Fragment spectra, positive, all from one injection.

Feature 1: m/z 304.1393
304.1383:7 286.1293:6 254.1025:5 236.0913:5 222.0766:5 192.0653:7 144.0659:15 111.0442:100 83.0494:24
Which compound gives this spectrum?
Composition C13H22NO7+; not identified further. (p = 1.00). Elutes at 55 s.
Annotated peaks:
- 83.0494 C5H7O+
- 111.0442 C6H7O2+
- 144.0659 C6H10NO3+
- 192.0653 C10H10NO3+
- 222.0766 C11H12NO4+ loss of C2H10O3
- 236.0913 C12H14NO4+ loss of CH8O3
- 254.1025 C12H16NO5+ loss of CH6O2
- 286.1293 C13H20NO6+ loss of H2O
- 304.1383 C13H22NO7+ precursor

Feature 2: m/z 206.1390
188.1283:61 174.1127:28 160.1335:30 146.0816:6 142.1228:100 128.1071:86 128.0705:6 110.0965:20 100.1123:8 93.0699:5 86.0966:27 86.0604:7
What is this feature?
Ion C9H20NO4+, likely [M+H]+ of C9H19NO4; structure open. Likely class: Carboxylic acids and derivatives. (p = 0.98). Elutes at 58 s.
Annotated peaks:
- 86.0604 C4H8NO+
- 86.0966 C5H12N+
- 93.0699 C7H9+
- 100.1123 C6H14N+
- 110.0965 C7H12N+ loss of C2H8O4
- 128.0705 C6H10NO2+ loss of C3H10O2
- 128.1071 C7H14NO+ loss of C2H6O3
- 142.1228 C8H16NO+ loss of CH2O2 + H2O
- 146.0816 C6H12NO3+ loss of C3H8O
- 160.1335 C8H18NO2+ loss of CH2O2
- 174.1127 C8H16NO3+ loss of CH4O
- 188.1283 C9H18NO3+ loss of H2O
Candidates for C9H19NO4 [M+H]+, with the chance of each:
- CC(C)CC(NC(C)C(O)O)C(=O)O 0.24
- other 0.76

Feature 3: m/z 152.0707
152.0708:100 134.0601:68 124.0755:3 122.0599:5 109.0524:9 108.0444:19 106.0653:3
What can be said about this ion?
Ion C8H10NO2+, likely [M+H]+ of C8H9NO2; structure open. (p = 0.86). Elutes at 60 s.
Annotated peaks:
- 106.0653 C7H8N+ loss of CH2O2
- 108.0444 C6H6NO+ loss of C2H4O
- 109.0524 C6H7NO+•
- 122.0599 C7H8NO+ loss of CH2O
- 124.0755 C7H10NO+ loss of CO
- 134.0601 C8H8NO+ loss of H2O
- 152.0708 C8H10NO2+ precursor
Candidates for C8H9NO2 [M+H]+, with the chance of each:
- 2-(4-hydroxyanilino)acetaldehyde, O=CCNc1ccc(O)cc1 0.09
- 2-(2-hydroxyanilino)acetaldehyde, O=CCNc1ccccc1O 0.05
- other 0.86

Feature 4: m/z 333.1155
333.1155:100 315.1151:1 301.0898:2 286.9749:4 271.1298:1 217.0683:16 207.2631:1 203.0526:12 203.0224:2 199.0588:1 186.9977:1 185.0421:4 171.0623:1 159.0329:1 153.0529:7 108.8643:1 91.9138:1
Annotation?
Ion C12H22NaO9+, likely [M+Na]+ of C12H22O9; structure open. (p = 0.96). Elutes at 61 s.
Annotated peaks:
- 153.0529 C6H10NaO3+
- 171.0623 C6H12NaO4+
- 185.0421 C6H10NaO5+
- 199.0588 C7H12NaO5+
- 203.0526 C6H12NaO6+
- 217.0683 C7H14NaO6+
- 301.0898 C11H18NaO8+ loss of CH4O
- 333.1155 C12H22NaO9+ precursor

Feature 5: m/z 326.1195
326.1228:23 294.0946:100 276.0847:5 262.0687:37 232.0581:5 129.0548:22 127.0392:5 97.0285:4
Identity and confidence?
Unknown. Elutes at 62 s.

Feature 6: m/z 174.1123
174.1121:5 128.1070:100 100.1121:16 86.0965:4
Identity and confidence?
Composition C8H16NO3+; not identified further. Likely class: Carboxylic acids and derivatives. (p = 1.00). Elutes at 65 s.
Annotated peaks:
- 86.0965 C5H12N+ loss of C3H4O3
- 100.1121 C6H14N+ loss of C2H2O3
- 128.1070 C7H14NO+ loss of CH2O2
- 174.1121 C8H16NO3+ precursor

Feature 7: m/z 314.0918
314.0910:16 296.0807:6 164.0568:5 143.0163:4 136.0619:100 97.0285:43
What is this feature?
Neutral formula C11H15N5O4S ([M+H]+); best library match 5'-Deoxy-5'-(methylsulfinyl)adenosine, SMILES CS(=O)CC1OC(n2cnc3c(N)ncnc32)C(O)C1O. Isomers are not excluded. Elutes at 73 s.
Annotated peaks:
- 97.0285 C5H5O2+
- 136.0619 C5H6N5+ protonated adenine
- 143.0163 C6H7O2S+
- 164.0568 C6H6N5O+
- 314.0910 C11H16N5O4S+ precursor

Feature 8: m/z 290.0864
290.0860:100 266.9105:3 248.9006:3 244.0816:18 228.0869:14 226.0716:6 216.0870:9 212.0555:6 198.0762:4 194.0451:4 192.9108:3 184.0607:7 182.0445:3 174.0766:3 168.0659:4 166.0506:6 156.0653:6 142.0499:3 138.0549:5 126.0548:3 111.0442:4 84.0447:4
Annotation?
Ion formula probably C11H16NO8+. (p = 0.79). Elutes at 75 s.
Annotated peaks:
- 84.0447 C4H6NO+
- 111.0442 C6H7O2+
- 126.0548 C6H8NO2+
- 138.0549 C7H8NO2+
- 142.0499 C6H8NO3+
- 156.0653 C7H10NO3+
- 166.0506 C8H8NO3+
- 168.0659 C8H10NO3+
- 174.0766 C7H12NO4+
- 182.0445 C8H8NO4+
- 184.0607 C8H10NO4+
- 194.0451 C9H8NO4+ loss of C2H8O4
- 198.0762 C9H12NO4+ loss of C2H4O4
- 212.0555 C9H10NO5+ loss of C2H6O3
- 216.0870 C9H14NO5+ loss of C2H2O3
- 226.0716 C10H12NO5+ loss of CH2O2 + H2O
- 228.0869 C10H14NO5+ loss of CH2O3
- 244.0816 C10H14NO6+ loss of CH2O2
- 290.0860 C11H16NO8+ precursor

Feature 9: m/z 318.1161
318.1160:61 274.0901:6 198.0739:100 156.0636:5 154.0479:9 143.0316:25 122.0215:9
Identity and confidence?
Ion C11H21NNaO8+, likely [M+Na]+ of C11H21NO8; structure open. (p = 0.99). Elutes at 75 s.
Annotated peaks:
- 122.0215 C4H5NNaO2+
- 143.0316 C4H8NaO4+
- 154.0479 C5H9NNaO3+
- 156.0636 C5H11NNaO3+
- 198.0739 C7H13NNaO4+
- 274.0901 C9H17NNaO7+ loss of C2H4O
- 318.1160 C11H21NNaO8+ precursor

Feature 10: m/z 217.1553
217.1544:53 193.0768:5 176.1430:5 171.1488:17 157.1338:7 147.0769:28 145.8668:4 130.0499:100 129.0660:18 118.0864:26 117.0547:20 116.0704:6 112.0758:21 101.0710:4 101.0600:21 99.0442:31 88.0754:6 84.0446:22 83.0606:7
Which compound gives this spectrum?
Ion C10H21N2O3+, likely [M+H]+ of C10H20N2O3; structure open. Likely class: Carboxylic acids and derivatives. (p = 0.94). Elutes at 77 s.
Annotated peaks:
- 83.0606 C4H7N2+
- 84.0446 C4H6NO+
- 88.0754 C4H10NO+
- 99.0442 C5H7O2+
- 101.0600 C5H9O2+
- 101.0710 C4H9N2O+
- 112.0758 C6H10NO+
- 116.0704 C5H10NO2+
- 117.0547 C5H9O3+
- 118.0864 C5H12NO2+ loss of C5H9NO
- 129.0660 C5H9N2O2+ loss of C5H12O
- 130.0499 C5H8NO3+ loss of C5H13N
- 147.0769 C5H11N2O3+ loss of C5H10
- 157.1338 C8H17N2O+ loss of C2H4O2
- 171.1488 C9H19N2O+ loss of CH2O2
- 217.1544 C10H21N2O3+ precursor

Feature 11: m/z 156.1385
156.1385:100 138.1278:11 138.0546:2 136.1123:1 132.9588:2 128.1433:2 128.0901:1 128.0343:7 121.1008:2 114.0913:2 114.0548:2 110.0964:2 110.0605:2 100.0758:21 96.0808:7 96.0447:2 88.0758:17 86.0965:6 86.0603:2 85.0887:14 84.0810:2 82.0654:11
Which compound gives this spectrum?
Composition C9H18NO+; not identified further. (p = 0.99). Elutes at 81 s.
Annotated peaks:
- 82.0654 C5H8N+ loss of C4H10O
- 84.0810 C5H10N+ loss of C4H8O
- 86.0603 C4H8NO+ loss of C5H10
- 86.0965 C5H12N+ loss of C4H6O
- 88.0758 C4H10NO+ loss of C5H8
- 96.0808 C6H10N+ loss of C3H8O
- 100.0758 C5H10NO+ loss of C4H8
- 110.0964 C7H12N+ loss of C2H6O
- 114.0913 C6H12NO+ loss of C3H6
- 121.1008 C9H13+ loss of H2O + NH3
- 128.1433 C8H18N+ loss of CO
- 138.1278 C9H16N+ loss of H2O
- 156.1385 C9H18NO+ precursor

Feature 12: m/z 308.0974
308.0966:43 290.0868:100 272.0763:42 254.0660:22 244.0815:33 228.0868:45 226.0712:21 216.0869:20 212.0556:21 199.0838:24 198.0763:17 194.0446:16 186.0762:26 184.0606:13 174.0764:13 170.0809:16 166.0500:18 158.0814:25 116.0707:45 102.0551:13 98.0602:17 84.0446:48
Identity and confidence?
Composition C11H18NO9+; not identified further. (p = 0.99). Elutes at 86 s.
Annotated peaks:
- 84.0446 C4H6NO+
- 98.0602 C5H8NO+
- 102.0551 C4H8NO2+
- 116.0707 C5H10NO2+
- 158.0814 C7H12NO3+
- 166.0500 C8H8NO3+
- 170.0809 C8H12NO3+
- 174.0764 C7H12NO4+
- 184.0606 C8H10NO4+
- 186.0762 C8H12NO4+
- 194.0446 C9H8NO4+
- 198.0763 C9H12NO4+
- 199.0838 C9H13NO4+•
- 212.0556 C9H10NO5+ loss of C2H8O4
- 216.0869 C9H14NO5+ loss of C2H4O4
- 226.0712 C10H12NO5+ loss of CH6O4
- 228.0868 C10H14NO5+ loss of CH4O4
- 244.0815 C10H14NO6+ loss of CH2O2 + H2O
- 254.0660 C11H12NO6+ loss of 3 H2O
- 272.0763 C11H14NO7+ loss of 2 H2O
- 290.0868 C11H16NO8+ loss of H2O
- 308.0966 C11H18NO9+ precursor

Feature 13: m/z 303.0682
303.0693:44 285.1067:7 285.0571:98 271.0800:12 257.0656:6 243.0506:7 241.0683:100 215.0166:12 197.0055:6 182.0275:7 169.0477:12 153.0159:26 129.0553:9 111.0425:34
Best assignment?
Ion C10H16NaO9+, likely [M+Na]+ of C10H16O9; structure open. (p = 0.99). Elutes at 86 s.
Annotated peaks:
- 111.0425 C4H8NaO2+
- 129.0553 C6H9O3+
- 153.0159 C5H6NaO4+
- 169.0477 C6H10NaO4+
- 197.0055 C6H6NaO6+
- 215.0166 C6H8NaO7+ loss of C4H8O2
- 241.0683 C9H14NaO6+ loss of CH2O3
- 243.0506 C10H11O7+ loss of H5NaO2
- 285.0571 C10H14NaO8+ loss of H2O
- 303.0693 C10H16NaO9+ precursor

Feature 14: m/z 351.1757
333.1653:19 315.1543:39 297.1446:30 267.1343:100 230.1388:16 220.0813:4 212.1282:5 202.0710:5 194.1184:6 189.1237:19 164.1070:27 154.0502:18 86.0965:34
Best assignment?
Ion C14H27N2O8+, likely [M+H]+ of C14H26N2O8; structure open. (p = 0.99). Elutes at 88 s.
Annotated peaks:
- 86.0965 C5H12N+
- 154.0502 C7H8NO3+
- 164.1070 C10H14NO+
- 189.1237 C8H17N2O3+
- 194.1184 C11H16NO2+
- 202.0710 C8H12NO5+
- 212.1282 C11H18NO3+
- 220.0813 C8H14NO6+
- 230.1388 C11H20NO4+
- 267.1343 C13H19N2O4+ loss of CH8O4
- 297.1446 C14H21N2O5+ loss of 3 H2O
- 315.1543 C14H23N2O6+ loss of 2 H2O
- 333.1653 C14H25N2O7+ loss of H2O
Candidates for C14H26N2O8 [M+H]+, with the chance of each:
- CC(C)CC(NCC(=O)C(O)C(O)C(O)CO)C(=O)NCC(=O)O (in silico) 0.10
- CC(C)CC(NC(C=O)C(O)C(O)C(O)CO)C(=O)NCC(=O)O (in silico) 0.03
- other 0.87

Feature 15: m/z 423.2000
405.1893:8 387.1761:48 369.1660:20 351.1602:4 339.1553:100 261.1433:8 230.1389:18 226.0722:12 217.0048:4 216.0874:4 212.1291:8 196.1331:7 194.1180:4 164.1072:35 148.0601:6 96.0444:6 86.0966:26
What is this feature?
Ion C17H31N2O10+, likely [M+H]+ of C17H30N2O10; structure open. (p = 1.00). Elutes at 95 s.
Annotated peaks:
- 86.0966 C5H12N+
- 96.0444 C5H6NO+
- 148.0601 C5H10NO4+
- 164.1072 C10H14NO+
- 194.1180 C11H16NO2+
- 196.1331 C11H18NO2+
- 212.1291 C11H18NO3+
- 216.0874 C9H14NO5+
- 226.0722 C10H12NO5+
- 230.1389 C11H20NO4+
- 339.1553 C16H23N2O6+ loss of CH8O4
- 369.1660 C17H25N2O7+ loss of 3 H2O
- 387.1761 C17H27N2O8+ loss of 2 H2O
Candidates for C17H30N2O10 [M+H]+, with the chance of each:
- CC(C)CC(NCC(=O)C(O)C(O)C(O)CO)C(=O)NC(CCC(=O)O)C(=O)O (in silico) 0.14
- N-Fructosyl isoleucylglutamate, CCC(C)C(NCC1(O)OCC(O)C(O)C1O)C(=O)NC(CCC(=O)O)C(=O)O 0.05
- CCC(C)C(NCC(=O)C(O)C(O)C(O)CO)C(=O)NC(CCC(=O)O)C(=O)O (in silico) 0.03
- other 0.78

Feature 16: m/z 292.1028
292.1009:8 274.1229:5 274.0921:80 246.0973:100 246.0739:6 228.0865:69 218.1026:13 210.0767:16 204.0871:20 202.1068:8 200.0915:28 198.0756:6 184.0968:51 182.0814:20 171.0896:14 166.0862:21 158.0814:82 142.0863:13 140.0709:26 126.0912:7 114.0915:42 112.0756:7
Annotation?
Composition C11H18NO8+; not identified further. (p = 1.00). Elutes at 97 s.
Annotated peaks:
- 112.0756 C6H10NO+
- 114.0915 C6H12NO+
- 126.0912 C7H12NO+
- 140.0709 C7H10NO2+
- 142.0863 C7H12NO2+
- 158.0814 C7H12NO3+
- 166.0862 C9H12NO2+
- 182.0814 C9H12NO3+
- 184.0968 C9H14NO3+
- 198.0756 C9H12NO4+ loss of C2H6O4
- 200.0915 C9H14NO4+ loss of C2H4O4
- 202.1068 C9H16NO4+ loss of C2H2O4
- 204.0871 C8H14NO5+ loss of C3H4O3
- 210.0767 C10H12NO4+ loss of CH6O4
- 218.1026 C9H16NO5+ loss of C2H2O3
- 228.0865 C10H14NO5+ loss of CH2O2 + H2O
- 246.0973 C10H16NO6+ loss of CH2O2
- 274.0921 C11H16NO7+ loss of H2O
- 292.1009 C11H18NO8+ precursor

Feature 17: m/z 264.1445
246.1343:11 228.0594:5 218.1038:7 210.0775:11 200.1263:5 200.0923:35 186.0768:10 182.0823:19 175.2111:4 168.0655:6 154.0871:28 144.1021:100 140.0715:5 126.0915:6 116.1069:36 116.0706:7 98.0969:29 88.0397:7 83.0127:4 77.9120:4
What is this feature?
Ion C11H22NO6+, likely [M+H]+ of C11H21NO6; structure open. (p = 0.87). Elutes at 98 s.
Annotated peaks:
- 83.0127 C4H3O2+
- 88.0397 C3H6NO2+
- 98.0969 C6H12N+
- 116.0706 C5H10NO2+
- 116.1069 C6H14NO+
- 126.0915 C7H12NO+
- 140.0715 C7H10NO2+
- 144.1021 C7H14NO2+
- 154.0871 C8H12NO2+
- 168.0655 C8H10NO3+ loss of C3H12O3
- 186.0768 C8H12NO4+ loss of C3H10O2
- 200.0923 C9H14NO4+ loss of C2H8O2
- 246.1343 C11H20NO5+ loss of H2O

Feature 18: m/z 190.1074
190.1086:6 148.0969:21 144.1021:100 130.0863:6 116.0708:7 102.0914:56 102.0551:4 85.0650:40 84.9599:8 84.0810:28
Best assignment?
Composition C8H16NO4+; not identified further. (p = 1.00). Elutes at 101 s.
Annotated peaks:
- 84.0810 C5H10N+
- 85.0650 C5H9O+
- 102.0551 C4H8NO2+ loss of C4H8O2
- 102.0914 C5H12NO+ loss of C3H4O3
- 116.0708 C5H10NO2+ loss of C3H6O2
- 130.0863 C6H12NO2+ loss of C2H4O2
- 144.1021 C7H14NO2+ loss of CH2O2
- 148.0969 C6H14NO3+ loss of C2H2O
- 190.1086 C8H16NO4+ precursor

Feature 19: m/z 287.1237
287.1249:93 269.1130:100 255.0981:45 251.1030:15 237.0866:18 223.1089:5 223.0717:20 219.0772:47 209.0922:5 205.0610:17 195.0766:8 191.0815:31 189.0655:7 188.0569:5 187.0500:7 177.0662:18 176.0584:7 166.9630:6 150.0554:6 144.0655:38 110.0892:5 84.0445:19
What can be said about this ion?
Ion C12H19N2O6+, likely [M+H]+ of C12H18N2O6; structure open. (p = 0.95). Elutes at 105 s.
Annotated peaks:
- 84.0445 C4H6NO+
- 144.0655 C6H10NO3+
- 150.0554 C8H8NO2+
- 177.0662 C9H9N2O2+
- 187.0500 C10H7N2O2+
- 189.0655 C10H9N2O2+ loss of C2H10O4
- 191.0815 C10H11N2O2+ loss of C2H8O4
- 195.0766 C9H11N2O3+ loss of C3H8O3
- 205.0610 C10H9N2O3+ loss of C2H10O3
- 209.0922 C10H13N2O3+ loss of C2H6O3
- 219.0772 C11H11N2O3+ loss of CH8O3
- 223.0717 C10H11N2O4+ loss of C2H8O2
- 223.1089 C11H15N2O3+ loss of CH2O2 + H2O
- 237.0866 C11H13N2O4+ loss of CH6O2
- 251.1030 C12H15N2O4+ loss of 2 H2O
- 255.0981 C11H15N2O5+ loss of CH4O
- 269.1130 C12H17N2O5+ loss of H2O
- 287.1249 C12H19N2O6+ precursor

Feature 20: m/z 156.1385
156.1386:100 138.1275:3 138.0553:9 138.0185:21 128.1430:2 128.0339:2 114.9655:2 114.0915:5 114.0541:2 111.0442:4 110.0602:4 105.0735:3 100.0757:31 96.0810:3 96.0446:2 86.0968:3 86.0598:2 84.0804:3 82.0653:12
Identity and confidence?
Composition C9H18NO+; not identified further. (p = 0.99). Elutes at 109 s.
Annotated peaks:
- 82.0653 C5H8N+ loss of C4H10O
- 84.0804 C5H10N+ loss of C4H8O
- 86.0598 C4H8NO+ loss of C5H10
- 86.0968 C5H12N+ loss of C4H6O
- 96.0810 C6H10N+ loss of C3H8O
- 100.0757 C5H10NO+ loss of C4H8
- 114.0915 C6H12NO+ loss of C3H6
- 128.1430 C8H18N+ loss of CO
- 138.1275 C9H16N+ loss of H2O
- 156.1386 C9H18NO+ precursor

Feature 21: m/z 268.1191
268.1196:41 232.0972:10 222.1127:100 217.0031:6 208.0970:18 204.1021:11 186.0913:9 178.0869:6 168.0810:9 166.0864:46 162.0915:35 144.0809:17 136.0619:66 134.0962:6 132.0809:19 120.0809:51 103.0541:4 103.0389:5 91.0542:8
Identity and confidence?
Ion C13H18NO5+, likely [M+H]+ of C13H17NO5; structure open. (p = 0.95). Elutes at 109 s.
Annotated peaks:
- 91.0542 C7H7+
- 103.0389 C4H7O3+
- 103.0541 C8H7+
- 120.0809 C8H10N+
- 132.0809 C9H10N+
- 134.0962 C9H12N+
- 144.0809 C10H10N+
- 162.0915 C10H12NO+
- 166.0864 C9H12NO2+
- 168.0810 C12H10N+
- 178.0869 C10H12NO2+ loss of C3H6O3
- 186.0913 C12H12NO+ loss of CH6O4
- 204.1021 C12H14NO2+ loss of CH2O2 + H2O
- 208.0970 C11H14NO3+ loss of C2H4O2
- 222.1127 C12H16NO3+ loss of CH2O2
- 232.0972 C13H14NO3+ loss of 2 H2O
- 268.1196 C13H18NO5+ precursor

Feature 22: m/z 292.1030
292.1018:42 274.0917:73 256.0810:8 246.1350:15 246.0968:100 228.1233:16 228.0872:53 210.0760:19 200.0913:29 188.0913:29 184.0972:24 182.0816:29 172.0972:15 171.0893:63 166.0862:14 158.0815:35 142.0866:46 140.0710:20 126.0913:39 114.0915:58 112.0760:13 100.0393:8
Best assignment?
Composition C11H18NO8+; not identified further. Likely class: Carboxylic acids and derivatives. (p = 1.00). Elutes at 129 s.
Annotated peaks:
- 100.0393 C4H6NO2+
- 112.0760 C6H10NO+
- 114.0915 C6H12NO+
- 126.0913 C7H12NO+
- 140.0710 C7H10NO2+
- 142.0866 C7H12NO2+
- 158.0815 C7H12NO3+
- 166.0862 C9H12NO2+
- 172.0972 C8H14NO3+
- 182.0816 C9H12NO3+
- 184.0972 C9H14NO3+
- 188.0913 C8H14NO4+
- 200.0913 C9H14NO4+ loss of C2H4O4
- 210.0760 C10H12NO4+ loss of CH6O4
- 228.0872 C10H14NO5+ loss of CH2O2 + H2O
- 246.0968 C10H16NO6+ loss of CH2O2
- 256.0810 C11H14NO6+ loss of 2 H2O
- 274.0917 C11H16NO7+ loss of H2O
- 292.1018 C11H18NO8+ precursor

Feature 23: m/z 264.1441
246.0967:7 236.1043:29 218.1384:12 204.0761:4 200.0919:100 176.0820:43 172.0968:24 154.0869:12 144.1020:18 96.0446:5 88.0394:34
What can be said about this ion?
Composition C11H22NO6+; not identified further. (p = 0.99). Elutes at 133 s.
Annotated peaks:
- 88.0394 C3H6NO2+
- 96.0446 C5H6NO+
- 144.1020 C7H14NO2+
- 154.0869 C8H12NO2+
- 172.0968 C8H14NO3+ loss of C3H8O3
- 200.0919 C9H14NO4+ loss of C2H8O2
- 218.1384 C10H20NO4+ loss of CH2O2

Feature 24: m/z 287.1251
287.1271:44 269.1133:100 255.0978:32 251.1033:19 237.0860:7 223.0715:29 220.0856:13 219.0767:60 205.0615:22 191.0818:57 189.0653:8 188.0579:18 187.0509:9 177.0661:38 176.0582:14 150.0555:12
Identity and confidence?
Ion C12H19N2O6+, likely [M+H]+ of C12H18N2O6; structure open. (p = 0.98). Elutes at 135 s.
Annotated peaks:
- 150.0555 C8H8NO2+
- 176.0582 C9H8N2O2+•
- 177.0661 C9H9N2O2+
- 187.0509 C10H7N2O2+
- 188.0579 C10H8N2O2+•
- 189.0653 C10H9N2O2+ loss of C2H10O4
- 191.0818 C10H11N2O2+ loss of C2H8O4
- 205.0615 C10H9N2O3+ loss of C2H10O3
- 219.0767 C11H11N2O3+ loss of CH8O3
- 223.0715 C10H11N2O4+ loss of C2H8O2
- 237.0860 C11H13N2O4+ loss of CH6O2
- 251.1033 C12H15N2O4+ loss of 2 H2O
- 255.0978 C11H15N2O5+ loss of CH4O
- 269.1133 C12H17N2O5+ loss of H2O
- 287.1271 C12H19N2O6+ precursor

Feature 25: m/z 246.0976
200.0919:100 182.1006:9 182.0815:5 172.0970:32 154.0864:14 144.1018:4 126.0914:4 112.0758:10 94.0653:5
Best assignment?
Composition C10H16NO6+; not identified further. (p = 1.00). Elutes at 150 s.
Annotated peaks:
- 94.0653 C6H8N+
- 112.0758 C6H10NO+
- 126.0914 C7H12NO+
- 144.1018 C7H14NO2+
- 154.0864 C8H12NO2+ loss of C2H4O4
- 172.0970 C8H14NO3+ loss of C2H2O3
- 182.0815 C9H12NO3+ loss of CH2O2 + H2O
- 200.0919 C9H14NO4+ loss of CH2O2

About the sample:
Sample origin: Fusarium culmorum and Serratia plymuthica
Mass spectrometer: Q-Exactive
Preparation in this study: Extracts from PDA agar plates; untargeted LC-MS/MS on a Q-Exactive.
Medium: PDA agar
Treatment: co-culture interaction zone
Data set: Fusarium - Serratia Interaction
